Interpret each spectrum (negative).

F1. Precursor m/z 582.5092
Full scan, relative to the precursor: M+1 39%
237.2226 (20, C16H29O-), 263.2389 (11), 280.2637 (50, C18H34NO-), 506.4928 (15, C33H64NO2- loss of C2H4O3), 514.2855 (93), 515.2855 (22), 536.5034 (100, C34H66NO3- loss of CH2O2), 580.6792 (11)
Annotation: Composition C35H68NO5-; not identified further. Class: Sphingolipids. (p = 1.00). tR 434 s. Collision energy 30.

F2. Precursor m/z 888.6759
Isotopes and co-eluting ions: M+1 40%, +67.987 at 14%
101.0241 (34, C4H5O3-), 113.0241 (16, C5H5O3-), 116.9282 (18), 119.0347 (35, C4H7O4-), 131.0347 (4, C5H7O4-), 143.0350 (5, C6H7O4-), 161.0452 (4, C6H9O5-), 179.0555 (9, C6H11O6-), 335.3315 (6, C23H43O-), 381.3358 (11, C24H45O3-), 436.3784 (100, C27H50NO3-), 437.3798 (6), 680.6198 (21, C42H82NO5-), 842.6726 (11, C48H92NO10- loss of CH2O2)
Annotation: Composition C49H94NO12-; not identified further. (p = 0.99). tR 434 s. Collision energy 30.

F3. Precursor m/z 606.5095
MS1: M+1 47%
116.9283 (35), 117.9283 (10), 237.2221 (12, C16H29O-), 261.2216 (8, C18H29O-), 263.2383 (15, C18H31O-), 271.2280 (12, C16H31O3-), 279.2336 (11), 304.2634 (66, C20H34NO-), 320.2586 (7, C20H34NO2-), 326.2725 (8), 528.4758 (12), 530.4955 (19), 560.5037 (100, C36H66NO3- loss of CH2O2), 570.5094 (88)
Annotation: Composition C37H68NO5-; not identified further. Class: Sphingolipids. (p = 1.00). tR 434 s. Collision energy 30.

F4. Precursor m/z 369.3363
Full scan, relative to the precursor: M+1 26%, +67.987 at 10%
80.9650 (3), 323.3307 (13, C22H43O- loss of CH2O2), 366.4286 (1), 369.3362 (100, C23H45O3- (precursor))
Annotation: Composition C23H45O3-; not identified further. Class: Fatty Acyls. (p = 0.99). tR 435 s. Collision energy 30.

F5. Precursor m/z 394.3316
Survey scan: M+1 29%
116.9282 (2), 130.0871 (85, C6H12NO2-), 350.3423 (8, C23H44NO- loss of CO2), 394.3316 (100, C24H44NO3- (precursor))
Annotation: Ion C24H44NO3-, likely [M-H]- of C24H45NO3; structure open. Class: Carboxylic acids and derivatives. (p = 0.92). tR 435 s. Collision energy 30.

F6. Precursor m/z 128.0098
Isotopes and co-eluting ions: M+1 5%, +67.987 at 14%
41.9985 (40, CNO- loss of C2H2N2O2), 84.9385 (32), 85.0042 (13, C2HN2O2- loss of HNCO), 85.0293 (1), 128.0098 (100, C3H2N3O3- (precursor))
Annotation: Composition C3H2N3O3-; not identified further. (p = 1.00). tR 437 s. Collision energy 30.

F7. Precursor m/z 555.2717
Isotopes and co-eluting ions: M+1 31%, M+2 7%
59.0137 (3), 61.9883 (7), 78.9592 (3), 152.9954 (40, C3H6O5P-), 171.0066 (3), 177.1642 (3), 227.0320 (18, C6H12O7P-), 229.1953 (10, C17H25-), 245.0432 (8, C6H14O8P-), 249.1846 (3), 283.2419 (53, C21H31-), 327.2319 (100, C22H31O2-), 328.2318 (2), 555.2714 (25, C28H44O9P- (precursor))
Annotation: lysophosphatidylglycerol; LPG 22:6; C28H45O9P; [M-H]-. tR 437 s. Collision energy 30.

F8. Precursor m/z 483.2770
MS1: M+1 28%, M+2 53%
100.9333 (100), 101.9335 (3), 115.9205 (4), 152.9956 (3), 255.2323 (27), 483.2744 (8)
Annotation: Unknown. tR 438 s. Collision energy 30.

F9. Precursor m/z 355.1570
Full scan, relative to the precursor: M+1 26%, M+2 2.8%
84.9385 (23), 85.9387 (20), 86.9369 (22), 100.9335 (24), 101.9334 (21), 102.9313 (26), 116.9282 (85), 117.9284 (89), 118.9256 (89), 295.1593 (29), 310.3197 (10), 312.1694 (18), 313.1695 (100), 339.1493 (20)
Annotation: Unassigned. tR 439 s. Collision energy 30.

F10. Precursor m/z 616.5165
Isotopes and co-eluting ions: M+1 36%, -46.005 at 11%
128.0101 (2), 255.2324 (2), 267.2323 (3), 270.2427 (3), 271.2272 (16, C16H31O3-), 314.2690 (11, C18H36NO3-), 326.2690 (10, C19H36NO3-), 350.2359 (57), 351.2395 (4), 364.2513 (18), 465.3011 (3), 552.4959 (2), 570.5089 (100, C34H68NO5- loss of CH2O2), 571.5103 (8)
Annotation: Composition C35H70NO7-; not identified further. Class: Sphingolipids. (p = 0.99). tR 439 s. Collision energy 30.

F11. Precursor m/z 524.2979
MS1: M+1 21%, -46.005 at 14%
78.9589 (10, O3P-), 100.9333 (6), 144.9231 (3), 152.9955 (100, C3H6O5P-), 171.0065 (4, C3H8O6P-), 437.2663 (42, C21H42O7P- loss of C3H5NO2), 450.2794 (2), 468.2906 (8), 479.2780 (3), 480.2889 (5)
Annotation: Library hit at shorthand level: LPS 18:0 | C24H48NO9P | [M-H]-. Class: lysophosphatidylserine. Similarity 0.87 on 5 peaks. tR 439 s. Collision energy 30.

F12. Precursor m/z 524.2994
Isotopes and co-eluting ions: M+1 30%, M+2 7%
78.9589 (11, O3P-), 100.9331 (3), 152.9955 (100, C3H6O5P-), 171.0058 (4, C3H8O6P-), 437.2661 (38, C21H42O7P- loss of C3H5NO2), 438.2680 (2), 468.2914 (5), 480.2895 (4), 524.2982 (2, C24H47NO9P- (precursor))
Annotation: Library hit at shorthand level: LPS 18:0 | C24H48NO9P | [M-H]-. (lysophosphatidylserine). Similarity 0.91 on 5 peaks. tR 440 s. Collision energy 30.

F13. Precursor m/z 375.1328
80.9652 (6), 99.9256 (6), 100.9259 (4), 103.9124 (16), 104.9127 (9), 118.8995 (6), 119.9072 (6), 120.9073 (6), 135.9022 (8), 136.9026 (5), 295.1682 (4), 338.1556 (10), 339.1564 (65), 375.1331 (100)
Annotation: Unknown. tR 441 s. Collision energy 30.

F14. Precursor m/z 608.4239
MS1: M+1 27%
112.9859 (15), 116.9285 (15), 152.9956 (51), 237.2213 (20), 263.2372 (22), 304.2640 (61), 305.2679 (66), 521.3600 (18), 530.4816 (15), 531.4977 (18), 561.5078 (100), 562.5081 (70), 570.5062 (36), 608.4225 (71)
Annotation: No annotation. tR 441 s. Collision energy 30.

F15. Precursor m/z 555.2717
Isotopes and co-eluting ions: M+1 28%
121.1021 (3), 148.9184 (4), 152.9954 (41, C3H6O5P-), 171.0062 (4, C3H8O6P-), 177.1648 (4), 227.0323 (24, C6H12O7P-), 229.1955 (9, C17H25-), 245.0437 (8), 249.1858 (3), 283.2423 (56, C21H31-), 327.2320 (100, C22H31O2-), 327.2816 (5), 369.0480 (3), 555.2709 (23, C28H44O9P- (precursor))
Annotation: lysophosphatidylglycerol; LPG 22:6; C28H45O9P; [M-H]-. tR 442 s. Collision energy 30.

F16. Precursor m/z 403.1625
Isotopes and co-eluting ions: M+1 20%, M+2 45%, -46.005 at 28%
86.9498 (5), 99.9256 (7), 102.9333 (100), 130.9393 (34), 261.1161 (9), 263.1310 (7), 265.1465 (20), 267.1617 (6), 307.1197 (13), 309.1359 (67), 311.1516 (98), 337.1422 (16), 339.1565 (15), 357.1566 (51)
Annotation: Unassigned. tR 443 s. Collision energy 30.

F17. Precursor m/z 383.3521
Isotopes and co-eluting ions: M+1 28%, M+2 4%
59.0137 (2, C2H3O2-), 101.9413 (1), 116.9282 (1), 255.2319 (1, C16H31O2-), 337.3466 (11, C23H45O- loss of CH2O2), 338.1540 (1), 340.1689 (1), 358.1802 (4), 383.3512 (100, C24H47O3- (precursor))
Annotation: Composition C24H47O3-; not identified further. Class: Fatty Acyls. (p = 1.00). tR 444 s. Collision energy 30.

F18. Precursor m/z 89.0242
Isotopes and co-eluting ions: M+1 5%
41.0032 (2, C2HO- loss of CH4O2), 43.0189 (16, C2H3O- loss of CH2O2), 59.0137 (9, C2H3O2- loss of CH2O), 71.0136 (2, C3H3O2- loss of H2O), 89.0242 (100, C3H5O3- (precursor))
Annotation: Composition C3H5O3-; not identified further. (p = 1.00). tR 447 s. Collision energy 30.

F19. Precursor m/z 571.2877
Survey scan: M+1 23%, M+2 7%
78.9591 (2, O3P-), 152.9955 (41, C3H6O5P-), 199.8513 (2), 223.0017 (2, C6H8O7P-), 241.0113 (29, C6H10O8P-), 255.1978 (2), 255.2323 (54, C16H31O2-), 255.2674 (1), 259.0225 (2), 315.0479 (26, C9H16O10P-), 333.0581 (1), 391.2237 (11, C19H36O6P-), 409.2334 (1), 571.2874 (100, C25H48O12P- (precursor))
Annotation: Lipid: LPI 16:0 (C25H49O12P, [M-H]-). tR 449 s. Collision energy 30.

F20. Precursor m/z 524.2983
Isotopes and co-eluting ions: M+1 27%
78.9589 (11, O3P-), 152.9954 (100, C3H6O5P-), 171.0060 (4, C3H8O6P-), 437.2662 (44, C21H42O7P- loss of C3H5NO2)
Annotation: LPS 18:0, C24H48NO9P, [M-H]- (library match). Belongs to lysophosphatidylserine. tR 449 s. Collision energy 30.

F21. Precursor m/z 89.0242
41.0032 (2, C2HO- loss of CH4O2), 43.0189 (16, C2H3O- loss of CH2O2), 59.0137 (8, C2H3O2- loss of CH2O), 71.0138 (2, C3H3O2- loss of H2O), 89.0242 (100, C3H5O3- (precursor))
Annotation: Composition C3H5O3-; not identified further. (p = 1.00). tR 452 s. Collision energy 30.

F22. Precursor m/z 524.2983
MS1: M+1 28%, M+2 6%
78.9589 (12, O3P-), 152.9954 (100, C3H6O5P-), 171.0059 (4, C3H8O6P-), 437.2661 (41, C21H42O7P- loss of C3H5NO2)
Annotation: Lipid LPS 18:0 (C24H48NO9P, [M-H]-), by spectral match. Compound class: lysophosphatidylserine. tR 454 s. Collision energy 30.

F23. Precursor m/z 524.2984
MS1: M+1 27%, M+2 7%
78.9589 (11, O3P-), 152.9955 (100, C3H6O5P-), 171.0060 (5, C3H8O6P-), 437.2661 (43, C21H42O7P- loss of C3H5NO2)
Annotation: Lipid LPS 18:0 (C24H48NO9P, [M-H]-); chains and positions are not fixed. (p = 0.98). tR 458 s. Collision energy 30.

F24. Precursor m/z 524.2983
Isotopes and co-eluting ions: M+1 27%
78.9591 (9, O3P-), 152.9955 (100, C3H6O5P-), 171.0061 (6, C3H8O6P-), 263.8647 (2), 290.7973 (3), 437.2663 (42, C21H42O7P- loss of C3H5NO2), 438.2692 (2)
Annotation: Lipid LPS 18:0 (C24H48NO9P, [M-H]-); chains and positions are not fixed. (p = 0.97). tR 462 s. Collision energy 30.

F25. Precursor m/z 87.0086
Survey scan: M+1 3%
41.0033 (2, C2HO- loss of CH2O2), 43.0188 (4, C2H3O- loss of CO2), 44.0141 (2), 76.0284 (2), 87.0086 (100, C3H3O3- (precursor))
Annotation: Composition C3H3O3-; not identified further. (p = 1.00). tR 464 s. Collision energy 30.

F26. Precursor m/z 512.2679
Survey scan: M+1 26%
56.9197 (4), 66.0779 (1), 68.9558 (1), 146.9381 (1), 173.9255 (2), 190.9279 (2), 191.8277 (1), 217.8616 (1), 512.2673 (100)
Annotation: No annotation. tR 468 s. Collision energy 30.

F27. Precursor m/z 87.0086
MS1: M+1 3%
41.0031 (3, C2HO- loss of CH2O2), 43.0188 (7, C2H3O- loss of CO2), 44.0142 (2), 78.0016 (2), 87.0086 (100, C3H3O3- (precursor))
Annotation: Composition C3H3O3-; not identified further. (p = 1.00). tR 468 s. Collision energy 30.

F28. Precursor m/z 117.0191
73.0293 (100, C3H5O2- loss of CO2), 99.9255 (53), 117.0190 (68, C4H5O4- (precursor))
Annotation: Composition C4H5O4-; not identified further. (p = 1.00). tR 469 s. Collision energy 30.

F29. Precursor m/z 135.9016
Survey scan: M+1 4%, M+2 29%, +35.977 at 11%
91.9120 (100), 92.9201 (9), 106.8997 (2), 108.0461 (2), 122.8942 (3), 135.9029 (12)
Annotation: No annotation. tR 470 s. Collision energy 30.

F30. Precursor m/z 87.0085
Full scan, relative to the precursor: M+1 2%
41.0031 (3, C2HO- loss of CH2O2), 43.0188 (7, C2H3O- loss of CO2), 57.9564 (2), 87.0086 (100, C3H3O3- (precursor))
Annotation: Composition C3H3O3-; not identified further. (p = 1.00). tR 473 s. Collision energy 30.

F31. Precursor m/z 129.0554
44.9981 (31, CHO2- loss of C5H8O), 57.0348 (8, C3H5O- loss of C3H4O2), 64.0666 (6), 73.0295 (6, C3H5O2- loss of C3H4O), 83.9308 (6), 85.0293 (76, C4H5O2- loss of C2H4O), 85.9465 (49), 88.0401 (11), 101.0244 (23, C4H5O3- loss of C2H4), 101.9418 (6), 129.0554 (100, C6H9O3- (precursor))
Annotation: Composition C6H9O3-; not identified further. (p = 1.00). tR 474 s. Collision energy 30.

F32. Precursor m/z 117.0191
73.0294 (100, C3H5O2- loss of CO2), 99.9254 (47), 117.0190 (89, C4H5O4- (precursor))
Annotation: Composition C4H5O4-; not identified further. (p = 1.00). tR 474 s. Collision energy 30.

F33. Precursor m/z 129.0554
44.9981 (22, CHO2- loss of C5H8O), 57.0347 (7, C3H5O- loss of C3H4O2), 59.0139 (5, C2H3O2- loss of C4H6O), 68.9497 (5), 83.9306 (7), 85.0295 (56, C4H5O2- loss of C2H4O), 85.0664 (6, C5H9O- loss of CO2), 85.9466 (23), 88.0403 (13), 101.0243 (15, C4H5O3- loss of C2H4), 101.9416 (6), 116.9156 (5), 129.0554 (100, C6H9O3- (precursor))
Annotation: Composition C6H9O3-; not identified further. (p = 1.00). tR 479 s. Collision energy 30.

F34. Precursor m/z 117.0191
73.0293 (100, C3H5O2- loss of CO2), 99.9256 (39), 117.0190 (80, C4H5O4- (precursor))
Annotation: Composition C4H5O4-; not identified further. (p = 1.00). tR 479 s. Collision energy 30.

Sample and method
Organism or sample type: Mus musculus
Acquired on: Thermo Orbitrap Exploris 120
Treatment: sodium fluoride (gavage)
Material: ileal contents
Dose: 12 mg/kg
Time: 8 weeks
Strain: C57BL/6J
Extract: 80% methanol-water
Study: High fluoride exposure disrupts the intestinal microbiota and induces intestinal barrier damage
